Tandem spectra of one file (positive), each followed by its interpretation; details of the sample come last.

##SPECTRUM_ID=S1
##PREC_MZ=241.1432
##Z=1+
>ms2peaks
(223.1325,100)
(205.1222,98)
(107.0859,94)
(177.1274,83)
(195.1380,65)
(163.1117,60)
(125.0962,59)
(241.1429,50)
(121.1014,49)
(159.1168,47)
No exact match. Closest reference: 3-Butylidene-6,7-dihydroxy-4,5,6,7-tetrahydro-2-benzofuran-1(3H)-one, CCC=Cc1oc(O)c2c1CCC(O)C2O ([M+H]+ 225.1121), shifted by +16.0313 (+CH4). Formula C13H20O4, [M+H]+. The formula is firmer than the structure. Retention time: 336 s.

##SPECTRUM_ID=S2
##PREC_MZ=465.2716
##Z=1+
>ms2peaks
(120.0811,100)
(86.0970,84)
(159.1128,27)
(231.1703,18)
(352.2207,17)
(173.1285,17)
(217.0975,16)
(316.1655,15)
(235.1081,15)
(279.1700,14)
C23H37N4O6+; most likely C23H36N4O6 as [M+H]+. No structure assigned. Likely class: Polypeptides. (p = 0.97). Retention time: 304 s.

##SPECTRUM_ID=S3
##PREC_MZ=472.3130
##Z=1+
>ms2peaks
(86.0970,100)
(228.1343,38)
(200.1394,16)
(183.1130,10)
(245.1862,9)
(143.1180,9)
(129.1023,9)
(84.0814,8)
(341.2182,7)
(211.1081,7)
C22H42N5O6+; most likely C22H41N5O6 as [M+H]+. No structure assigned. (p = 0.96). Retention time: 314 s.

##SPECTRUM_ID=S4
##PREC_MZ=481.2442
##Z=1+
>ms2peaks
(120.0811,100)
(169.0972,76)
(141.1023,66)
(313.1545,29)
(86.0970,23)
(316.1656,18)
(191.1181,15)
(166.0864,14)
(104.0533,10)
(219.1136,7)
C26H33N4O5+; most likely C26H32N4O5 as [M+H]+. No structure assigned. Likely class: Polypeptides. (p = 0.99). Retention time: 319 s.
Ranked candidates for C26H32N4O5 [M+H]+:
- CC(NC(=O)C1CCCN1)C(=O)NC(Cc1ccccc1)C(=O)NC(Cc1ccccc1)C(=O)O (in silico) 0.22
- not listed 0.78

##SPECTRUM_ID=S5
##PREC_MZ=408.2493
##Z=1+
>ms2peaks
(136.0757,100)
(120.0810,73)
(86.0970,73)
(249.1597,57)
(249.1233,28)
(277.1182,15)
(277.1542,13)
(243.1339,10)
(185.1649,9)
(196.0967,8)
C21H34N3O5+; most likely C21H33N3O5 as [M+H]+. No structure assigned. (p = 0.98). Retention time: 291 s.

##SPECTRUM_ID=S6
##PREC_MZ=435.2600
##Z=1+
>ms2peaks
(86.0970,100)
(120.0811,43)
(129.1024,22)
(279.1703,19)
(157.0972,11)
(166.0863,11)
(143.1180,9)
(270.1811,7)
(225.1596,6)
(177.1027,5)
C22H35N4O5+; most likely C22H34N4O5 as [M+H]+. No structure assigned. Likely class: Polypeptides. (p = 0.96). Retention time: 314 s.
Ranked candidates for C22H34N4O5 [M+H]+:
- CC(C)CC(NC(=O)CNC(=O)C(N)C(C)C)C(=O)NC(Cc1ccccc1)C(=O)O (in silico) 0.14
- not listed 0.86

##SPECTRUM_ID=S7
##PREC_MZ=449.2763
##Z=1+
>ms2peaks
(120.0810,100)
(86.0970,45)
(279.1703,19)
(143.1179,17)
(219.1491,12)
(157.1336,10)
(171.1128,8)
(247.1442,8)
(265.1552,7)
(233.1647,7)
C23H37N4O5+; most likely C23H36N4O5 as [M+H]+. No structure assigned. (p = 0.91). Retention time: 308 s.

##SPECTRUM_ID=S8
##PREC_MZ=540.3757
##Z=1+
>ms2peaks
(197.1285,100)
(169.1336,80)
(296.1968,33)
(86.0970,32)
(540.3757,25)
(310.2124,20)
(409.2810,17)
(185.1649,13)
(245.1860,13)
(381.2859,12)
C27H50N5O6+; most likely C27H49N5O6 as [M+H]+. No structure assigned. Likely class: Polypeptides. (p = 0.99). Retention time: 318 s.

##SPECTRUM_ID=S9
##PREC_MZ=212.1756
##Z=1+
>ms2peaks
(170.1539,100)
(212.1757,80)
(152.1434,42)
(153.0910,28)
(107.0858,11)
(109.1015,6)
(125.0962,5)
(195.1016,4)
C11H22N3O+; most likely C11H21N3O as [M+H]+. No structure assigned. (p = 0.79). Retention time: 325 s.

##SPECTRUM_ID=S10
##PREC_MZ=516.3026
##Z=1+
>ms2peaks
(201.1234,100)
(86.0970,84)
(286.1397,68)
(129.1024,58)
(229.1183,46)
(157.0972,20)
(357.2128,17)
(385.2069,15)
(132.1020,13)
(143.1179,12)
C23H42N5O8+; most likely C23H41N5O8 as [M+H]+. No structure assigned. (p = 0.99). Retention time: 287 s.

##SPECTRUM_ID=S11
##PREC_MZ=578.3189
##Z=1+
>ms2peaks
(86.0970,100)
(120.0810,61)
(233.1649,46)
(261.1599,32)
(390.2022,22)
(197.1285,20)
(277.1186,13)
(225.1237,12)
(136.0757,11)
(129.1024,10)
C28H44N5O8+; most likely C28H43N5O8 as [M+H]+. No structure assigned. Likely class: Polypeptides. (p = 0.98). Retention time: 305 s.

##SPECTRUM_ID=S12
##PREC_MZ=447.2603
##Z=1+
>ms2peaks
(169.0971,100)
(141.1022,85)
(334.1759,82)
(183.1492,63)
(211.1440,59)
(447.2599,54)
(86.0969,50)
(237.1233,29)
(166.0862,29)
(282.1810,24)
C23H35N4O5+; most likely C23H34N4O5 as [M+H]+. No structure assigned. Likely class: Polypeptides. (p = 0.96). Retention time: 287 s.
Ranked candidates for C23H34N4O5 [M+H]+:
- CC(C)CC(N)C(=O)N1CCCC1C(=O)NC(C)C(=O)NC(Cc1ccccc1)C(=O)O (in silico) 0.06
- CCC(C)C(N)C(=O)N1CCCC1C(=O)NC(C)C(=O)NC(Cc1ccccc1)C(=O)O (in silico) 0.04
- not listed 0.90

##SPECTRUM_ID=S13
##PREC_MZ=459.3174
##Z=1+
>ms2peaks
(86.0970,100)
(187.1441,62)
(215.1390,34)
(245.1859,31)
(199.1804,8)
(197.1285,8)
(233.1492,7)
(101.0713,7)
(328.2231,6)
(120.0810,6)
C22H43N4O6+; most likely C22H42N4O6 as [M+H]+. No structure assigned. (p = 1.00). Retention time: 310 s.

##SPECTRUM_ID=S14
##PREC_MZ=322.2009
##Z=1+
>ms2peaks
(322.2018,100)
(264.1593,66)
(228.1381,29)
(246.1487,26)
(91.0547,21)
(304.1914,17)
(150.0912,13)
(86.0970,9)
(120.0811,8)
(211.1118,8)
C18H28NO4+; most likely C18H27NO4 as [M+H]+. No structure assigned. (p = 0.85). Retention time: 326 s.

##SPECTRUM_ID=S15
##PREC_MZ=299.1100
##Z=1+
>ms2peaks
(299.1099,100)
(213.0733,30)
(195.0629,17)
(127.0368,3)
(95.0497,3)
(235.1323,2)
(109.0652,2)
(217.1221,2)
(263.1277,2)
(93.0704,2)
C12H20NaO7+; most likely C12H20O7 as [M+Na]+. No structure assigned. (p = 0.98). Retention time: 297 s.
Ranked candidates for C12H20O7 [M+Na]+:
- 3R-[3R-(3R-Hydroxybutyryloxy)-butyryloxy)buteric acid, CC(O)CC(=O)OC(C)CC(=O)OC(C)CC(=O)O 0.49
- not listed 0.51

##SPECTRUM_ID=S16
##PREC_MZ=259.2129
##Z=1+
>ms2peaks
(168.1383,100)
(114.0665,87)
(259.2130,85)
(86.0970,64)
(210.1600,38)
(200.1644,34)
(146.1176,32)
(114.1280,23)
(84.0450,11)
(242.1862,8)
C12H27N4O2+; most likely C12H26N4O2 as [M+H]+. No structure assigned. Likely class: Carboxylic acids and derivatives. (p = 0.83). Retention time: 302 s.

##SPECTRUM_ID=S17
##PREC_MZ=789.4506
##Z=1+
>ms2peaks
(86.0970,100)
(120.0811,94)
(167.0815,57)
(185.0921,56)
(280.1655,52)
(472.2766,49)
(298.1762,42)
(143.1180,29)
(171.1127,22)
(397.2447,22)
C38H61N8O10+; most likely C38H60N8O10 as [M+H]+. No structure assigned. Likely class: Polypeptides. (p = 0.91). Retention time: 330 s.

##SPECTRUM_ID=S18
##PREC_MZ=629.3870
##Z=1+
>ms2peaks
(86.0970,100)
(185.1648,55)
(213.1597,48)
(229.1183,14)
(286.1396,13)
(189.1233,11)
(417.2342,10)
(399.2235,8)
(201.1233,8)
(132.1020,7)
C29H53N6O9+; most likely C29H52N6O9 as [M+H]+. No structure assigned. Likely class: Carboxylic acids and derivatives. (p = 0.99). Retention time: 322 s.

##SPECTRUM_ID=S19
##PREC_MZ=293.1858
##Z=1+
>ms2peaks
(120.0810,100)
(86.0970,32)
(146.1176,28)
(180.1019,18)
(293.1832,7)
C16H25N2O3+; most likely C16H24N2O3 as [M+H]+. No structure assigned. Likely class: Carboxylic acids and derivatives. (p = 0.98). Retention time: 324 s.
Ranked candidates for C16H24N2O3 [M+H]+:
- COC(=O)C(CC(C)C)NC(=O)C(N)Cc1ccccc1 0.46
- COC(=O)C(Cc1ccccc1)NC(=O)C(N)CC(C)C 0.07
- CCC(C)C(NC(=O)C(N)Cc1ccccc1)C(=O)OC (in silico) 0.03
- not listed 0.44

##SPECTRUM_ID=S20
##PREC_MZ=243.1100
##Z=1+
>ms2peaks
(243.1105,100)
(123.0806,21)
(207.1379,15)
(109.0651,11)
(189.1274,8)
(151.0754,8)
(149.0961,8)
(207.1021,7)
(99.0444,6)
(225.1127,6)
C12H16N2NaO2+; most likely C12H16N2O2 as [M+Na]+. No structure assigned. Likely class: Benzene and substituted derivatives. Another ion of the same compound would help confirm this. (p = 0.90). Retention time: 280 s.

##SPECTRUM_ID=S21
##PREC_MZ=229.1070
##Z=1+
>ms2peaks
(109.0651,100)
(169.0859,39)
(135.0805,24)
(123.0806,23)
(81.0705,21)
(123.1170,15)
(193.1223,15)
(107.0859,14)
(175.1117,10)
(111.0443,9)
C11H17O5+; most likely C11H16O5 as [M+H]+. No structure assigned. (p = 0.93). Retention time: 312 s.

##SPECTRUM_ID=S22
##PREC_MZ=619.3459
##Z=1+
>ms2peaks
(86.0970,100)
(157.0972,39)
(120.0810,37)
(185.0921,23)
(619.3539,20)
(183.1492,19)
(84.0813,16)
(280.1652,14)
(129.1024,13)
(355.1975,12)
C30H47N6O8+; most likely C30H46N6O8 as [M+H]+. No structure assigned. Likely class: Polypeptides. (p = 0.92). Retention time: 306 s.

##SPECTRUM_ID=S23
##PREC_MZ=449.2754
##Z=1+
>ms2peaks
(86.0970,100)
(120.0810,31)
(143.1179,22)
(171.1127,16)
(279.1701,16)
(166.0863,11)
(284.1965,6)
C23H37N4O5+; most likely C23H36N4O5 as [M+H]+. No structure assigned. Likely class: Polypeptides. (p = 0.99). Retention time: 338 s.

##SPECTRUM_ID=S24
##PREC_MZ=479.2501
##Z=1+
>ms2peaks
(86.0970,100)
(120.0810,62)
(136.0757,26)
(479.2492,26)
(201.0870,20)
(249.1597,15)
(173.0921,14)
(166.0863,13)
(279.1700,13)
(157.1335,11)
C23H35N4O7+; most likely C23H34N4O7 as [M+H]+. No structure assigned. (p = 0.96). Retention time: 285 s.

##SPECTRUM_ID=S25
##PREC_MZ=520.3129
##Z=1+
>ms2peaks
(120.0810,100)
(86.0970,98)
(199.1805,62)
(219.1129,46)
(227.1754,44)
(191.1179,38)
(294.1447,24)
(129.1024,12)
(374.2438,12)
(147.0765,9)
C26H42N5O6+; most likely C26H41N5O6 as [M+H]+. No structure assigned. Likely class: Polypeptides. (p = 1.00). Retention time: 289 s.

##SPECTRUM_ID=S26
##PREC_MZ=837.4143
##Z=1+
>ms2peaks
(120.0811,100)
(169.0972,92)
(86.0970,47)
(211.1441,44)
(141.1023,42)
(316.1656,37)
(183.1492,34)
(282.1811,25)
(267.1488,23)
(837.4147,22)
C41H57N8O11+; most likely C41H56N8O11 as [M+H]+. No structure assigned. (p = 0.94). Retention time: 328 s.

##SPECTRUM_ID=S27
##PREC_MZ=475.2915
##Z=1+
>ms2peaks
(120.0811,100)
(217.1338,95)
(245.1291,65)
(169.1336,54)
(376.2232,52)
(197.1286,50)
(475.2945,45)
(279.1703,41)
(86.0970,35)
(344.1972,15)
C25H39N4O5+; most likely C25H38N4O5 as [M+H]+. No structure assigned. Likely class: Polypeptides. (p = 0.99). Retention time: 329 s.

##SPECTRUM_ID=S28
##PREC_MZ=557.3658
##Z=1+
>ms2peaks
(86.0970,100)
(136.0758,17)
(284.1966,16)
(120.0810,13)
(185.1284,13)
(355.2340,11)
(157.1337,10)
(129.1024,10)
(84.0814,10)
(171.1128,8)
C26H49N6O7+; most likely C26H48N6O7 as [M+H]+. No structure assigned. (p = 0.94). Retention time: 284 s.

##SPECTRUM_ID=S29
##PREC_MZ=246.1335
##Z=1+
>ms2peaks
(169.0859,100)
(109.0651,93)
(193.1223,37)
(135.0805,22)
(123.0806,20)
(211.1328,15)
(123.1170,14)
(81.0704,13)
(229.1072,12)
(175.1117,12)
C11H20NO5+; most likely C11H16O5 as [M+NH4]+. No structure assigned. (p = 0.99). Retention time: 317 s.

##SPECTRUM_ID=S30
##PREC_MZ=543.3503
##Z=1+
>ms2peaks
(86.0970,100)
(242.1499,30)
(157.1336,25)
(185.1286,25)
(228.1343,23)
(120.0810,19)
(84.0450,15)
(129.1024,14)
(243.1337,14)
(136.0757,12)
C25H47N6O7+; most likely C25H46N6O7 as [M+H]+. No structure assigned. (p = 0.93). Retention time: 293 s.

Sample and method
Source given for the study: environmental samples
Instrument: Q Exactive
Sample: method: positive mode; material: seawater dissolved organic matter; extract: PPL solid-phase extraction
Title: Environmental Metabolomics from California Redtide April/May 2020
